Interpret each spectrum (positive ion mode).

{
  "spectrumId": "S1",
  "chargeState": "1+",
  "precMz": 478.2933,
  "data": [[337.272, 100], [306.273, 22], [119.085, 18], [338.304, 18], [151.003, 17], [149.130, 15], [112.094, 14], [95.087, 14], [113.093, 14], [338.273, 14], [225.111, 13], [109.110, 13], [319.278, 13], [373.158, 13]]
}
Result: lysophosphatidylethanolamine; LPE 18:2; C23H44NO7P; [M+H]+. Retention time: 382 s.
Peak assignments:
  95.087: C7H11+
  119.085: C9H11+
  225.111: C12H17O4+
  337.272: C21H37O3+
  338.304: C21H40NO2+

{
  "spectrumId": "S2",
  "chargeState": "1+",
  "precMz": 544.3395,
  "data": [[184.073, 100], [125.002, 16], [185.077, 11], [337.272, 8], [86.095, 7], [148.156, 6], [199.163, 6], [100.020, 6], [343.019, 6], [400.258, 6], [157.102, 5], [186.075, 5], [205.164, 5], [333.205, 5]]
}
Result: Ion C28H51NO7P+, likely [M+H]+ of C28H50NO7P; structure open. (p = 0.94). Retention time: 388 s.
Peak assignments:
  157.102: C12H13+
  184.073: C5H15NO4P+
  333.205: C20H29O4+
  337.272: C21H37O3+

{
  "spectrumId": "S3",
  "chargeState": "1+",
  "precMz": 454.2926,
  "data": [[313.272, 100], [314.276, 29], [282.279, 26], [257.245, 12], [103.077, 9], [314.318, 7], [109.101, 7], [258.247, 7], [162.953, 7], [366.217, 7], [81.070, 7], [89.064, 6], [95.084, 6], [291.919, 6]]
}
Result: lysophosphatidylethanolamine; LPE 16:0; C21H44NO7P; [M+H]+. Retention time: 395 s.
Peak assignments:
  81.070: C6H9+
  109.101: C8H13+
  282.279: C18H36NO+
  313.272: C19H37O3+

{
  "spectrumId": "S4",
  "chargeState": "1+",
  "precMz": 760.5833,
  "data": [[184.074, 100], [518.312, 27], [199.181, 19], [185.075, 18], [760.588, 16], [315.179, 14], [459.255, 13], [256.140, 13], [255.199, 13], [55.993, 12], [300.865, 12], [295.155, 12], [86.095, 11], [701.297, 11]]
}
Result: phosphatidylcholine; PC 34:1; C42H82NO8P; [M+H]+. Sum composition; the individual chains are not resolved. Retention time: 407 s.
Peak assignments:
  184.074: C5H15NO4P+
  295.155: C16H23O5+
  760.588: precursor

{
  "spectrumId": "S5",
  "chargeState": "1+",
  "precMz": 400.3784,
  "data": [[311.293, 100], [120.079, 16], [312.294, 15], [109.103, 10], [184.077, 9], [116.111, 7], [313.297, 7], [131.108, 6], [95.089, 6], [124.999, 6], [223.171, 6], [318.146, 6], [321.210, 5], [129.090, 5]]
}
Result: The ion is C24H50NO3+. (p = 0.91). Retention time: 498 s.
Peak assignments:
  129.090: C7H13O2+
  311.293: C20H39O2+

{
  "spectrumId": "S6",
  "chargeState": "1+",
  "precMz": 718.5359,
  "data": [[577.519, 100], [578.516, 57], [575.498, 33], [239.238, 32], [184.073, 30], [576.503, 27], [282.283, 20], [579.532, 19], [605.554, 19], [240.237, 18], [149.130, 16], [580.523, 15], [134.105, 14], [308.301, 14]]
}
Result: The ion is C39H77NO8P+. (p = 0.95). Retention time: 515 s.
Peak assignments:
  184.073: C5H15NO4P+
  239.238: C16H31O+
  577.519: C37H69O4+
  578.516: C36H68NO4+
  579.532: C37H71O4+

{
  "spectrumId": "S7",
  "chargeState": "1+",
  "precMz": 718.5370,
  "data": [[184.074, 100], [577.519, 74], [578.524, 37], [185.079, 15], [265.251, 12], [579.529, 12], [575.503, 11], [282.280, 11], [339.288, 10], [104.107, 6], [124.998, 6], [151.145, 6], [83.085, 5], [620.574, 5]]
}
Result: The ion is C39H77NO8P+. (p = 1.00). Retention time: 556 s.
Peak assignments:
  83.085: C6H11+
  104.107: C5H14NO+
  265.251: C18H33O+
  282.280: C18H36NO+
  339.288: C21H39O3+
  575.503: C37H67O4+
  577.519: C37H69O4+
  578.524: C33H73NO4P+

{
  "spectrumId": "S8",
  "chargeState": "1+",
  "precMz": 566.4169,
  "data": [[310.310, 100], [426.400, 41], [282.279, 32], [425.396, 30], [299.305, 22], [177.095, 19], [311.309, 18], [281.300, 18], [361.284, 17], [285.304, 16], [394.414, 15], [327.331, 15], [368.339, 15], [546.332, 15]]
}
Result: lysophosphatidylethanolamine; LPE 24:0; C29H60NO7P; [M+H]+. Branching and the place of the chain on the backbone are not determined. Retention time: 596 s.
Peak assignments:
  282.279: C18H36NO+
  310.310: C20H40NO+
  361.284: C20H42O3P+
  425.396: C27H53O3+

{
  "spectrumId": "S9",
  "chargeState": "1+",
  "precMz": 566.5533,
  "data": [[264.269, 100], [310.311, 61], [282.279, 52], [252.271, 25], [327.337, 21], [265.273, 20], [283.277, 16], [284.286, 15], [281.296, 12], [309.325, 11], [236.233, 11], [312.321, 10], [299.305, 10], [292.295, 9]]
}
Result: Fragments are those of a ceramide. Mass fits Cer 18:1;O2/18:0, C36H71NO3, as [M+H]+. Retention time: 661 s.
Peak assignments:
  252.271: C17H34N+
  264.269: C18H34N+
  282.279: C18H36NO+
  310.311: C20H40NO+

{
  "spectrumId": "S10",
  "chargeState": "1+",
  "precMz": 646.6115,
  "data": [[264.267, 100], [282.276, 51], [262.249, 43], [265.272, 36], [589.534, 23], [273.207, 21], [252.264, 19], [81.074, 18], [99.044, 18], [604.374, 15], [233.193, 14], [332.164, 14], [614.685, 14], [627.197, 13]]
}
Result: Cer 18:1;O2/24:2, C42H79NO3, [M+H]+; ceramide by its class-specific fragments. Retention time: 667 s.
Peak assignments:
  99.044: C5H7O2+
  264.267: C18H34N+

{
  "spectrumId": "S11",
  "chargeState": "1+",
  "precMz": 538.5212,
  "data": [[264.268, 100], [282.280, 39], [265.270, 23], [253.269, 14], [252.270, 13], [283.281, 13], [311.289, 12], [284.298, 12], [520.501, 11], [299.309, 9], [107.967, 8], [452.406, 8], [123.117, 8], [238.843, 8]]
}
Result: Head-group and chain ions give ceramide: Cer 18:1;O2/16:0, C34H67NO3, [M+H]+. Retention time: 749 s.
Peak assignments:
  123.117: C9H15+
  252.270: C17H34N+
  264.268: C18H34N+
  282.280: C18H36NO+
  452.406: C28H54NO3+

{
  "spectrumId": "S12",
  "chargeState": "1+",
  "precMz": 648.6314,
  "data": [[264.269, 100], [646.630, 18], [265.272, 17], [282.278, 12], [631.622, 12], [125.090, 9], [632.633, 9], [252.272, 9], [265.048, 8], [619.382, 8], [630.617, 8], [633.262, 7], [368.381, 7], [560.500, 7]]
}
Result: Level 3: Cer 18:1;O2/24:1 | C42H81NO3 | [M+H]+. Retention time: 765 s.
Peak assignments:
  264.269: C18H34N+
  282.278: C18H36NO+
  630.617: C42H80NO2+

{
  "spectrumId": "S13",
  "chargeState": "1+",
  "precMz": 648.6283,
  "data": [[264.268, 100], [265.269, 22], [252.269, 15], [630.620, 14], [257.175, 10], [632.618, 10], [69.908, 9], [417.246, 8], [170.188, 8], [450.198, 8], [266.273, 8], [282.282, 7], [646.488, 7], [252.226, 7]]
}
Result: ceramide; Cer 18:1;O2/24:1; C42H81NO3; [M+H]+. Retention time: 767 s.
Peak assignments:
  252.269: C17H34N+
  264.268: C18H34N+
  630.620: C42H80NO2+

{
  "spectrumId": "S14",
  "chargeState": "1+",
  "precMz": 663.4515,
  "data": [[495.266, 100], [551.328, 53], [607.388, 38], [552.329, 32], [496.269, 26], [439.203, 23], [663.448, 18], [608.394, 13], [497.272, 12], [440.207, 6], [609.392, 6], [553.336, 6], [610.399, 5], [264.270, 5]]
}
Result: Level 2: Tris(2,4-di-tert-butylphenyl)phosphate | C42H63O4P | [M+H]+ | CC(C)(C)c1cc(C(C)(C)C)ccc1OP(=O)(Oc1ccc(C(C)(C)C)cc1C(C)(C)C)Oc1ccc(C(C)(C)C)cc1C(C)(C)C. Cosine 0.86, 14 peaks. Retention time: 774 s.
Peak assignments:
  439.203: C26H32O4P+
  495.266: C30H40O4P+
  551.328: C34H48O4P+
  607.388: C38H56O4P+
  663.448: precursor

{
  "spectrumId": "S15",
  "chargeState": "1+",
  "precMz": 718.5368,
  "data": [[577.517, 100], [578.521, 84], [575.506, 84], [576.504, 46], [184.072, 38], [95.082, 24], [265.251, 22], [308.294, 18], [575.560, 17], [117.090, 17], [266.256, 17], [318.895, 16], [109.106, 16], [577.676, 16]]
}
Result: The ion is C39H77NO8P+. (p = 0.98). Retention time: 793 s.
Peak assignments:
  117.090: C6H13O2+
  184.072: C5H15NO4P+
  265.251: C18H33O+
  308.294: C20H38NO+
  575.506: C37H67O4+
  577.517: C37H69O4+

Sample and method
Organism listed for the study: Homo sapiens
Mass spectrometer: maXis
Preparation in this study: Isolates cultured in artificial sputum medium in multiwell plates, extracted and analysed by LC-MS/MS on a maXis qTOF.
Material: culture
Medium: artificial sputum medium
Title: CF Strains ASM Media
